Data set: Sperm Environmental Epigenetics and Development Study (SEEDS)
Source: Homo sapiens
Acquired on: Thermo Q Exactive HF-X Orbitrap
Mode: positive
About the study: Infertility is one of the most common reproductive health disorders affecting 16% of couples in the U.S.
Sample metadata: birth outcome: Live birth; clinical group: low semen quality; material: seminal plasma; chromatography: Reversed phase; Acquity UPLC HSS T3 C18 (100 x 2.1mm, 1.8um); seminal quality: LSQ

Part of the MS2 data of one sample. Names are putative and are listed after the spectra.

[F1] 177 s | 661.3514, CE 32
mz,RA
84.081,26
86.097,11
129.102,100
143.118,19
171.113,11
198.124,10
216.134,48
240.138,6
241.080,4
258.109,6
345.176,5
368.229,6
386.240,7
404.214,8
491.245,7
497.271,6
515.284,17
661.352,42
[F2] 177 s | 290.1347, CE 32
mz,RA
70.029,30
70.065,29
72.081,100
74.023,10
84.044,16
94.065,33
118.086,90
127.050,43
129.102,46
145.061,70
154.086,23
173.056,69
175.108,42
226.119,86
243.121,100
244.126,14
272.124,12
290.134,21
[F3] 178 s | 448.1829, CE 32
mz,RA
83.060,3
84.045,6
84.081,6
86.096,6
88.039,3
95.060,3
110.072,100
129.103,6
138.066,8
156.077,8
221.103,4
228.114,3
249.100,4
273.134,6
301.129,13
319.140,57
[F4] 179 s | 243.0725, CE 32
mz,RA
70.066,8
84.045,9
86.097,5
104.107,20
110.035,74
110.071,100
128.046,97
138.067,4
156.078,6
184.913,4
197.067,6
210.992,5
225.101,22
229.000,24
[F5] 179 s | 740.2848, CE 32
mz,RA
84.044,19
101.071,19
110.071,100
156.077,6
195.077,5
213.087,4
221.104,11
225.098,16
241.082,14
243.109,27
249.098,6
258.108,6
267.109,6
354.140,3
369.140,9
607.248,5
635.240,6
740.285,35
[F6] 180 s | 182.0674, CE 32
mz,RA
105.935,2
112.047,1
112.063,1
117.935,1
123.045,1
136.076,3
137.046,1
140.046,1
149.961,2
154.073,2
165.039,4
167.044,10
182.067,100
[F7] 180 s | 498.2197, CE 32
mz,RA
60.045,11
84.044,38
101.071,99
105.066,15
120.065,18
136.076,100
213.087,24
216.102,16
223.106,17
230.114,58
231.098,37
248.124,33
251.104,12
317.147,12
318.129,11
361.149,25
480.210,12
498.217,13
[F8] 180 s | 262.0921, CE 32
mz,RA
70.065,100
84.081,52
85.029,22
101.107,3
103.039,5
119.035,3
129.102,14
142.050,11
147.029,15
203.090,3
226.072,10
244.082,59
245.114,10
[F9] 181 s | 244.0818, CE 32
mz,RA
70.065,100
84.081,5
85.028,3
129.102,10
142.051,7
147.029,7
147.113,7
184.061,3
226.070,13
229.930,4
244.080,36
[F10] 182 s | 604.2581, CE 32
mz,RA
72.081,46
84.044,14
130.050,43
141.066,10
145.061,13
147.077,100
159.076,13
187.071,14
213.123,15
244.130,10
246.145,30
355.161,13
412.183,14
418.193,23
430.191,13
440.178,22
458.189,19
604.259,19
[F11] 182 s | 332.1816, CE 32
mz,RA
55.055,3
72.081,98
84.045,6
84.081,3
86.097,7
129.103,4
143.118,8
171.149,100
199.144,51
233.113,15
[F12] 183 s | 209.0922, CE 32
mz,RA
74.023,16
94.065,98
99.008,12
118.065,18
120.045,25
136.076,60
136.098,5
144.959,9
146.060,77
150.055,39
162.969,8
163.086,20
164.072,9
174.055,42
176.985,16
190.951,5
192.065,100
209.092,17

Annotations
F1 (661.3514): Ion C27H49N8O11+, likely [M+H]+ of C27H48N8O11; structure open. Likely class: Carboxylic acids and derivatives.
Peak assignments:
- m/z 84.081 C5H10N+
- m/z 86.097 C5H12N+
- m/z 129.102 C6H13N2O+
- m/z 143.118 C7H15N2O+
- m/z 171.113 C8H15N2O2+
- m/z 198.124 C9H16N3O2+
- m/z 216.134 C9H18N3O3+
- m/z 240.138 C16H18NO+
- m/z 258.109 C10H16N3O5+
- m/z 491.245 C19H35N6O9+ loss of C8H14N2O2
- m/z 661.352 C27H49N8O11+ (precursor)
F2 (290.1347): Ion C11H20N3O6+, likely [M+H]+ of C11H19N3O6; structure open.
Chance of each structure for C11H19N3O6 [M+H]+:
- Asp-Gly-Val, CC(C)C(NC(=O)CNC(=O)C(N)CC(=O)O)C(=O)O (14%)
- CC(C)C(NC(=O)CNC(=O)CC(N)C(=O)O)C(=O)O (in silico) (4%)
- other (82%)
Peak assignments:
- m/z 70.029 C3H4NO+
- m/z 70.065 C4H8N+
- m/z 72.081 C4H10N+
- m/z 74.023 C2H4NO2+
- m/z 84.044 C4H6NO+
- m/z 94.065 C6H8N+ loss of C5H12N2O6
- m/z 118.086 C5H12NO2+ loss of C6H8N2O4
- m/z 127.050 C5H7N2O2+ loss of C6H13NO4
- m/z 129.102 C6H13N2O+ loss of C5H7NO5
- m/z 145.061 C5H9N2O3+ loss of C6H11NO3
- m/z 154.086 C8H12NO2+ loss of C3H8N2O4
- m/z 173.056 C6H9N2O4+ loss of C5H11NO2
- m/z 175.108 C7H15N2O3+ loss of C4H5NO3
- m/z 226.119 C10H16N3O3+ loss of CH2O2 + H2O
- m/z 243.121 C10H17N3O4+•
- m/z 272.124 C11H18N3O5+ loss of H2O
- m/z 290.134 C11H20N3O6+ (precursor)
F3 (448.1829): Ion C20H26N5O7+, likely [M+H]+ of C20H25N5O7; structure open.
Chance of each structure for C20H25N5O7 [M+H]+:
- NC(CCC(=O)NC(Cc1cnc[nH]1)C(=O)NC(Cc1ccc(O)cc1)C(=O)O)C(=O)O (in silico) (11%)
- NC(CCC(=O)O)C(=O)NC(Cc1cnc[nH]1)C(=O)NC(Cc1ccc(O)cc1)C(=O)O (5%)
- NC(Cc1cnc[nH]1)C(=O)NC(CCC(=O)O)C(=O)NC(Cc1ccc(O)cc1)C(=O)O (5%)
- NC(CCC(=O)O)C(=O)NC(Cc1ccc(O)cc1)C(=O)NC(Cc1cnc[nH]1)C(=O)O (4%)
- other (75%)
Peak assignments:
- m/z 84.045 C4H6NO+
- m/z 84.081 C5H10N+
- m/z 86.096 C5H12N+
- m/z 110.072 C5H8N3+
- m/z 129.103 C6H13N2O+
- m/z 138.066 C6H8N3O+
- m/z 156.077 C6H10N3O2+
- m/z 319.140 C15H19N4O4+ loss of C5H7NO3
F4 (243.0725): Ion C8H11N4O5+, likely [M+H]+ of C8H10N4O5; structure open. Likely class: Carboxylic acids and derivatives.
Chance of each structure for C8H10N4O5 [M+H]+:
- 2-[(5-amino-1H-pyrazole-4-carbonyl)amino]butanedioic acid, Nc1[nH]ncc1C(=O)NC(CC(=O)O)C(=O)O (18%)
- Nc1cc(C(=O)NC(CC(=O)O)C(=O)O)[nH]n1 (in silico) (8%)
- Nc1nc[nH]c1C(=O)NC(CC(=O)O)C(=O)O (in silico) (3%)
- other (71%)
Peak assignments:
- m/z 70.066 C4H8N+ loss of C4H3N3O5
- m/z 84.045 C4H6NO+ loss of C4H5N3O4
- m/z 110.035 C4H4N3O+ loss of C4H7NO4
- m/z 110.071 C5H8N3+ loss of C3H3NO5
- m/z 128.046 C4H6N3O2+ loss of C4H5NO3
- m/z 197.067 C7H9N4O3+ loss of CH2O2
F5 (740.2848): Ion C29H42N9O14+, likely [M+H]+ of C29H41N9O14; structure open. Likely class: Polypeptides.
Chance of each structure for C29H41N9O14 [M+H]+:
- NC(=O)CCC(NC(=O)C(CCC(=O)O)NC(=O)C1CCC(=O)N1)C(=O)NC(CCC(=O)O)C(=O)NC(Cc1cnc[nH]1)C(=O)NC(CO)C(=O)O (in silico) (15%)
- other (85%)
Peak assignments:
- m/z 84.044 C4H6NO+
- m/z 101.071 C4H9N2O+
- m/z 110.071 C5H8N3+
- m/z 156.077 C6H10N3O2+
- m/z 195.077 C9H11N2O3+
- m/z 213.087 C9H13N2O4+
- m/z 221.104 C10H13N4O2+
- m/z 225.098 C9H13N4O3+
- m/z 241.082 C10H13N2O5+
- m/z 243.109 C9H15N4O4+
- m/z 249.098 C11H13N4O3+
- m/z 258.108 C10H16N3O5+
- m/z 740.285 C29H42N9O14+ (precursor)
F6 (182.0674): Ion C6H8N5O2+, likely [M+H]+ of C6H7N5O2; structure open. Likely class: Imidazopyrimidines.
Chance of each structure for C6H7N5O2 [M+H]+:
- 2-imino-7-methyl-3H-purine-6,8-diol, Cn1c(=O)[nH]c2[nH]c(N)nc(=O)c21 (7%)
- 2-amino-8-methoxy-1,7-dihydropurin-6-one, COc1nc2nc(N)[nH]c(=O)c2[nH]1 (4%)
- other (89%)
Peak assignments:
- m/z 137.046 C5H5N4O+ loss of CH3NO
- m/z 140.046 C5H6N3O2+ loss of CH2N2
- m/z 154.073 C5H8N5O+ loss of CO
- m/z 167.044 C5H5N5O2+•
- m/z 182.067 C6H8N5O2+ (precursor)
F7 (498.2197): Ion C21H32N5O9+, likely [M+H]+ of C21H31N5O9; structure open. Likely class: Polypeptides.
Chance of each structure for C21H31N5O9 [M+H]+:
- CC(O)C(NC(=O)C(CCC(N)=O)NC(=O)C(CO)NC(=O)C(N)Cc1ccc(O)cc1)C(=O)O (in silico) (18%)
- other (82%)
Peak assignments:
- m/z 60.045 C2H6NO+
- m/z 84.044 C4H6NO+
- m/z 101.071 C4H9N2O+
- m/z 105.066 C3H9N2O2+
- m/z 120.065 C4H10NO3+
- m/z 136.076 C8H10NO+
- m/z 213.087 C9H13N2O4+
- m/z 216.102 C13H14NO2+
- m/z 223.106 C9H13N5O2+•
- m/z 230.114 C9H16N3O4+
- m/z 231.098 C9H15N2O5+
- m/z 248.124 C9H18N3O5+
- m/z 251.104 C12H15N2O4+
- m/z 317.147 C12H21N4O6+ loss of C9H11NO3
- m/z 318.129 C12H20N3O7+ loss of C9H12N2O2
- m/z 361.149 C16H25O9+ loss of C5H7N5
- m/z 480.210 C21H30N5O8+ loss of H2O
- m/z 498.217 C21H32N5O9+ (precursor)
F8 (262.0921): Ion C10H16NO7+, likely [M+H]+ of C10H15NO7; structure open. Likely class: Carboxylic acids and derivatives.
Chance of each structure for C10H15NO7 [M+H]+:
- O=CC(O)C(O)C(O)C(=O)N1CCCC1C(=O)O (in silico) (12%)
- O=C(O)C1CCCN1C(=O)C1OC(O)C(O)C1O (in silico) (4%)
- other (84%)
Peak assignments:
- m/z 70.065 C4H8N+ loss of C6H8O7
- m/z 84.081 C5H10N+ loss of C5H6O7
- m/z 85.029 C4H5O2+ loss of C6H11NO5
- m/z 103.039 C4H7O3+ loss of C6H9NO4
- m/z 142.050 C6H8NO3+ loss of C4H8O4
- m/z 147.029 C5H7O5+ loss of C5H9NO2
- m/z 226.072 C10H12NO5+ loss of 2 H2O
- m/z 244.082 C10H14NO6+ loss of H2O
F9 (244.0818): The ion is C10H14NO6+. This ion alone may not settle the call. Possibly an in-source product of F8.
Peak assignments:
- m/z 70.065 C4H8N+ loss of C6H6O6
- m/z 84.081 C5H10N+ loss of C5H4O6
- m/z 147.029 C5H7O5+ loss of C5H7NO
- m/z 226.070 C10H12NO5+ loss of H2O
- m/z 244.080 C10H14NO6+ (precursor)
F10 (604.2581): Ion C23H38N7O12+, likely [M+H]+ of C23H37N7O12; structure open. Likely class: Polypeptides.
Peak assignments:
- m/z 72.081 C4H10N+
- m/z 84.044 C4H6NO+
- m/z 130.050 C5H8NO3+
- m/z 141.066 C6H9N2O2+
- m/z 145.061 C5H9N2O3+
- m/z 147.077 C5H11N2O3+
- m/z 159.076 C6H11N2O3+
- m/z 187.071 C7H11N2O4+
- m/z 213.123 C10H17N2O3+
- m/z 246.145 C10H20N3O4+
- m/z 430.191 C16H32NO12+ loss of C7H6N6
- m/z 458.189 C18H28N5O9+ loss of C5H10N2O3
- m/z 604.259 C23H38N7O12+ (precursor)
F11 (332.1816): Ion C14H26N3O6+, likely [M+H]+ of C14H25N3O6; structure open. Likely class: Polypeptides.
Chance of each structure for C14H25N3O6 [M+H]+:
- Val-Val-Asp, CC(C)C(N)C(=O)NC(C(=O)NC(CC(=O)O)C(=O)O)C(C)C (48%)
- other (52%)
Peak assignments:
- m/z 72.081 C4H10N+
- m/z 84.045 C4H6NO+
- m/z 86.097 C5H12N+
- m/z 129.103 C6H13N2O+
- m/z 143.118 C7H15N2O+ loss of C7H11NO5
- m/z 171.149 C9H19N2O+ loss of C5H7NO5
- m/z 199.144 C10H19N2O2+ loss of C4H7NO4
- m/z 233.113 C9H17N2O5+ loss of C5H9NO
F12 (209.0922): Putatively Kynurenine (C10H12N2O3, [M+H]+): Nc1ccccc1C(=O)CC(N)C(=O)O A positional isomer or stereoisomer could give the same spectrum. Class: Organic oxygen compounds > Organooxygen compounds.
Peak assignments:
- m/z 74.023 C2H4NO2+ loss of C8H9NO
- m/z 94.065 C6H8N+ loss of C4H5NO3
- m/z 99.008 C4H3O3+ loss of C6H10N2
- m/z 118.065 C8H8N+ loss of C2H5NO3
- m/z 120.045 C7H6NO+ loss of C3H7NO2
- m/z 136.076 C8H10NO+ loss of C2H3NO2
- m/z 146.060 C9H8NO+ loss of CH5NO2
- m/z 150.055 C8H8NO2+ loss of C2H5NO
- m/z 163.086 C9H11N2O+ loss of CH2O2
- m/z 164.072 C9H10NO2+ loss of CH3NO
- m/z 174.055 C10H8NO2+ loss of H2O + NH3
- m/z 192.065 C10H10NO3+ loss of NH3
- m/z 209.092 C10H13N2O3+ (precursor)
